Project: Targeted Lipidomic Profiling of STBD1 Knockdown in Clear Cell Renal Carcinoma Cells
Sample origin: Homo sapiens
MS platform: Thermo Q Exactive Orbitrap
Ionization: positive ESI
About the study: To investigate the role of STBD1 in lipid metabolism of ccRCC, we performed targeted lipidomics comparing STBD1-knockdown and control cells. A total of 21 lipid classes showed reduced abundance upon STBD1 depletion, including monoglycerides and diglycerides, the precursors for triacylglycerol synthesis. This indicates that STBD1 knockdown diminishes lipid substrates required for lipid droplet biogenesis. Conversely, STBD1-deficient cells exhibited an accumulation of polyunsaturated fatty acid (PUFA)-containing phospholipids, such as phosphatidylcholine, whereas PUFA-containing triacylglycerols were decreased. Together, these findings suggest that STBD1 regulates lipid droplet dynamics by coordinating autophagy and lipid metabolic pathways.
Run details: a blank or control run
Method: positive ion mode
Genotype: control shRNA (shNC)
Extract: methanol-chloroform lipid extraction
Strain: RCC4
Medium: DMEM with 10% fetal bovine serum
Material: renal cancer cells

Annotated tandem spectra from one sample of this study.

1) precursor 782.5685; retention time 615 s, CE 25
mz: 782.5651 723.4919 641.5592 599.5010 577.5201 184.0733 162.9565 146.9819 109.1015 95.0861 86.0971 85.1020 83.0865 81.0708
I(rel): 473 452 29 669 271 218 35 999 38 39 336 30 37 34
annotation: [C42H82NNaO8P+ (precursor)] - - - - - - [C2H5NaO4P+] - - [C5H12N+] - - -
Interpretation: [M+Na]+ of PC 34:1, C42H82NO8P. Estimated probability 0.95.

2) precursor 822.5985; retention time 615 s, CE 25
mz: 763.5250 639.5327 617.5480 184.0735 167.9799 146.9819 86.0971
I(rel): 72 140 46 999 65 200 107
annotation: - - - - - [C2H5NaO4P+] [C5H12N+]
Interpretation: The ion is C45H86NNaO8P+. Likely class: Glycerophospholipids. Another ion of the same compound would help confirm this. Estimated probability 0.98.

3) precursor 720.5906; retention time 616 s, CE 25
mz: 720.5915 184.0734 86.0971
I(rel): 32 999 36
annotation: [C40H83NO7P+ (precursor)] [C5H15NO4P+] -
Interpretation: The ion is C40H83NO7P+. Likely class: Glycerophospholipids. Estimated probability 1.00.

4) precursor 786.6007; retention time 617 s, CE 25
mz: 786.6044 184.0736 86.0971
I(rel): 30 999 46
annotation: [C44H85NO8P+ (precursor)] [C5H15NO4P+] [C5H12N+]
Interpretation: The ion is C44H85NO8P+. Likely class: Glycerophospholipids. Estimated probability 1.00.

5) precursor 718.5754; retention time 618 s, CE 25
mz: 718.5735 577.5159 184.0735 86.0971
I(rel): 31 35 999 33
annotation: [C40H81NO7P+ (precursor)] - [C5H15NO4P+] -
Interpretation: Level 3: PC O-32:1 | C40H80NO7P | [M+H]+.

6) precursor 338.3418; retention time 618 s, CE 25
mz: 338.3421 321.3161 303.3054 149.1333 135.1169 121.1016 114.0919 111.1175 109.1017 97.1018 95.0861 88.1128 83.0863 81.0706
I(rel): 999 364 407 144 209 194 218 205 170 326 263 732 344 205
annotation: [C22H44NO+ (precursor)] [C22H41O+ (loss of NH3)] [C22H39+ (loss of H2O + NH3)] [C11H17+ (loss of C11H27NO)] [C10H15+] [C9H13+] [C6H12NO+] [C8H15+] [C8H13+] [C7H13+] [C7H11+] [C5H14N+] [C6H11+] [C6H9+]
Interpretation: The ion is C22H44NO+. Likely class: Fatty Acyls. Estimated probability 1.00.

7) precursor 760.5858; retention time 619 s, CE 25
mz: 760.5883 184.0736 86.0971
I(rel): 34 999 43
annotation: [C42H83NO8P+ (precursor)] [C5H15NO4P+] [C5H12N+]
Interpretation: C42H83NO8P+; most likely C42H82NO8P as [M+H]+. No structure assigned. Likely class: Glycerophospholipids. Estimated probability 0.94.

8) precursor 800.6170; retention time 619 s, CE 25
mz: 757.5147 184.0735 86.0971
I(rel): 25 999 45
annotation: - [C5H15NO4P+] [C5H12N+]
Interpretation: The ion is C45H87NO8P+. Likely class: Glycerophospholipids. Estimated probability 1.00.

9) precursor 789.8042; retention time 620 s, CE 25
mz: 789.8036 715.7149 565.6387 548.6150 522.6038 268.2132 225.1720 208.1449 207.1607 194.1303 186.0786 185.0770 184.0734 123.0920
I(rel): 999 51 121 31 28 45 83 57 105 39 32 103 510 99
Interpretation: Not annotated.

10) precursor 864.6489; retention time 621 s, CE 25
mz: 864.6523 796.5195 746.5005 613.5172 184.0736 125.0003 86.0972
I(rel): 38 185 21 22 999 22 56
annotation: [C50H91NO8P+ (precursor)] - - - [C5H15NO4P+] - [C5H12N+]
Interpretation: Fragments are those of a phosphatidylcholine. Mass fits PC 42:5, C50H90NO8P, as [M+H]+. Sum composition; the individual chains are not resolved.

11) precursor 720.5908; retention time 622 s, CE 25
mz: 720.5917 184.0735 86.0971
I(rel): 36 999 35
annotation: [C40H83NO7P+ (precursor)] [C5H15NO4P+] -
Interpretation: The ion is C40H83NO7P+. Estimated probability 1.00.

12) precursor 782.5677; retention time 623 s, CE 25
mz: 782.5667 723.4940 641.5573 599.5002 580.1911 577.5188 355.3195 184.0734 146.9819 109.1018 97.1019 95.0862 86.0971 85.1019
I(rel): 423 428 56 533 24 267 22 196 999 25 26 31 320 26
annotation: [C42H82NNaO8P+ (precursor)] - - - - [C35H70NaO4+] - - [C2H5NaO4P+] - - - [C5H12N+] -
Interpretation: [M+Na]+ of PC 34:1, C42H82NO8P. Estimated probability 0.95.

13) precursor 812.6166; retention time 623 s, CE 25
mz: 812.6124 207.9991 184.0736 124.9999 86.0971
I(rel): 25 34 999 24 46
annotation: [C46H87NO8P+ (precursor)] - [C5H15NO4P+] - [C5H12N+]
Interpretation: Fragments are those of a phosphatidylcholine. Mass fits PC 38:3, C46H86NO8P, as [M+H]+.

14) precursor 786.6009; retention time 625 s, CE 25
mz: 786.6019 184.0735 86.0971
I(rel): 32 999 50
annotation: [C44H85NO8P+ (precursor)] [C5H15NO4P+] [C5H12N+]
Interpretation: The ion is C44H85NO8P+. Likely class: Glycerophospholipids. Estimated probability 1.00.

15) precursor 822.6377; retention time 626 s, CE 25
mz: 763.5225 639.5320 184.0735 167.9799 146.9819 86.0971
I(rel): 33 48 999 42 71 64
annotation: - - [C5H15NO4P+] - - [C5H12N+]
Interpretation: C48H89NO7P+; most likely C48H88NO7P as [M+H]+. No structure assigned. Likely class: Glycerophospholipids. Estimated probability 0.98.

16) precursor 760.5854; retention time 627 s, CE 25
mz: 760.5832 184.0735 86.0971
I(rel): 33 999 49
annotation: [C42H83NO8P+ (precursor)] [C5H15NO4P+] [C5H12N+]
Interpretation: C42H83NO8P+; most likely C42H82NO8P as [M+H]+. No structure assigned. Likely class: Glycerophospholipids. Estimated probability 0.94.

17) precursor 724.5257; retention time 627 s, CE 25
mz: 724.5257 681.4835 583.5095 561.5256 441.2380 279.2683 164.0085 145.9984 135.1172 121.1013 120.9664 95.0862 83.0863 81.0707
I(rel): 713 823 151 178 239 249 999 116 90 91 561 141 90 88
annotation: [C39H76NNaO7P+ (precursor)] - [C37H68NaO3+ (loss of C2H8NO4P)] - - [C17H36NaO+] [C2H8NNaO4P+] [C2H6NNaO3P+] [C10H15+] [C9H13+] - [C7H11+] [C6H11+] [C6H9+]
Interpretation: C39H76NNaO7P+; most likely C39H76NO7P as [M+Na]+. No structure assigned. Likely class: Glycerophospholipids. Estimated probability 0.94.

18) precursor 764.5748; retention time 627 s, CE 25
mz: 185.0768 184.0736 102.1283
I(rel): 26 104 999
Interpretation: Not annotated.

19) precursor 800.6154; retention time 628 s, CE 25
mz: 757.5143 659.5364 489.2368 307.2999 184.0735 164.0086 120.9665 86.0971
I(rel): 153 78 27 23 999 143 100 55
annotation: - - - - [C5H15NO4P+] - - [C5H12N+]
Interpretation: C45H87NO8P+; most likely C45H86NO8P as [M+H]+. No structure assigned. Estimated probability 0.92.

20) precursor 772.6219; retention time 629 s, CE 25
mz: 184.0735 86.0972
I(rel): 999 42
annotation: [C5H15NO4P+] [C5H12N+]
Interpretation: [M+H]+ of PC O-36:2, C44H86NO7P. Estimated probability 0.97.

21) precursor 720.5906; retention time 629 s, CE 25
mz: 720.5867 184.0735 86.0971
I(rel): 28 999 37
annotation: [C40H83NO7P+ (precursor)] [C5H15NO4P+] -
Interpretation: Lipid: PC O-32:0 (C40H82NO7P, [M+H]+).

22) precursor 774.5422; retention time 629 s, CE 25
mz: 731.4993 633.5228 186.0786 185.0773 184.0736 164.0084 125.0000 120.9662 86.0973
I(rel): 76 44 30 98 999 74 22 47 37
annotation: - - - - - [C2H8NNaO4P+] - - -
Interpretation: The ion is C43H78NNaO7P+. Likely class: Glycerophospholipids. Another ion of the same compound would help confirm this. Estimated probability 0.93.

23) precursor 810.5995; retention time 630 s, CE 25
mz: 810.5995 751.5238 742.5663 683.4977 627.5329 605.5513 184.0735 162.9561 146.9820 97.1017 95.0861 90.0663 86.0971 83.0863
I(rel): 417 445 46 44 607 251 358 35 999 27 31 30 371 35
annotation: [C44H86NNaO8P+ (precursor)] - - - - [C37H74NaO4+] - - [C2H5NaO4P+] - - - [C5H12N+] -
Interpretation: [M+Na]+ of PC 36:1, C44H86NO8P. Another ion of the same compound would help confirm this. Estimated probability 0.92.

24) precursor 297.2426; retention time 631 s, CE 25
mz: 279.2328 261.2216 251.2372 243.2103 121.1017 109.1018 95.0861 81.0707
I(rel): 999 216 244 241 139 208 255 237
annotation: [C18H31O2+ (loss of H2O)] - - - [C9H13+ (loss of C9H20O3)] [C8H13+ (loss of C10H20O3)] [C7H11+] [C6H9+]
Interpretation: The ion is C18H33O3+. Estimated probability 1.00.

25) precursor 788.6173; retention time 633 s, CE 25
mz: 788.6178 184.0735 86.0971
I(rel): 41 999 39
annotation: [C44H87NO8P+ (precursor)] [C5H15NO4P+] -
Interpretation: C44H87NO8P+; most likely C44H86NO8P as [M+H]+. No structure assigned. Likely class: Glycerophospholipids. Estimated probability 0.99.

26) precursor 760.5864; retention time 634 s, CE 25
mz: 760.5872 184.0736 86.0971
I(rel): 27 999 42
annotation: [C42H83NO8P+ (precursor)] [C5H15NO4P+] [C5H12N+]
Interpretation: C42H83NO8P+; most likely C42H82NO8P as [M+H]+. No structure assigned. Estimated probability 0.94.

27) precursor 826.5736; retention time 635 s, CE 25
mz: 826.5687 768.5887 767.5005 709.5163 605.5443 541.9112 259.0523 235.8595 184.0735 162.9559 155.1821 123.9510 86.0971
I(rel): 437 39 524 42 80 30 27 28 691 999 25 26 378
annotation: [C44H86KNO8P+ (precursor)] - [C41H77KO8P+ (loss of C3H9N)] - - - - - - [C2H5KO4P+] - - [C5H12N+]
Interpretation: [M+K]+ of PC 36:1, C44H86NO8P. Another ion of the same compound would help confirm this. Estimated probability 0.92.

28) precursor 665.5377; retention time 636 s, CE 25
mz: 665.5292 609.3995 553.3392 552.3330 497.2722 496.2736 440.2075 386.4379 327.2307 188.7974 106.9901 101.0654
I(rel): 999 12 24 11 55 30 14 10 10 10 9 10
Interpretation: Unassigned.

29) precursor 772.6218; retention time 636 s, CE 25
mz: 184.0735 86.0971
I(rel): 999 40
annotation: [C5H15NO4P+] [C5H12N+]
Interpretation: [M+H]+ of PC O-36:2, C44H86NO7P. Estimated probability 0.97.

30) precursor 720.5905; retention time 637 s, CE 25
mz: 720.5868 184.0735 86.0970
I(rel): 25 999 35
annotation: [C40H83NO7P+ (precursor)] [C5H15NO4P+] -
Interpretation: The ion is C40H83NO7P+. Likely class: Glycerophospholipids. Estimated probability 1.00.

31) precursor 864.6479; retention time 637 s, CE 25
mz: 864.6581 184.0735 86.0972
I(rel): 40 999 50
annotation: [C50H91NO8P+ (precursor)] [C5H15NO4P+] [C5H12N+]
Interpretation: C50H91NO8P+; most likely C50H90NO8P as [M+H]+. No structure assigned. Likely class: Glycerophospholipids. Estimated probability 1.00.

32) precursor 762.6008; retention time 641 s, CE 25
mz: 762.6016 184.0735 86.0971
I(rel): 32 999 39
annotation: [C42H85NO8P+ (precursor)] [C5H15NO4P+] -
Interpretation: [M+H]+ of PC 34:0, C42H84NO8P. Estimated probability 0.93.

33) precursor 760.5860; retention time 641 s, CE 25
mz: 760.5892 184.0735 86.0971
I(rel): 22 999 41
annotation: [C42H83NO8P+ (precursor)] [C5H15NO4P+] [C5H12N+]
Interpretation: C42H83NO8P+; most likely C42H82NO8P as [M+H]+. No structure assigned. Likely class: Glycerophospholipids. Estimated probability 0.94.
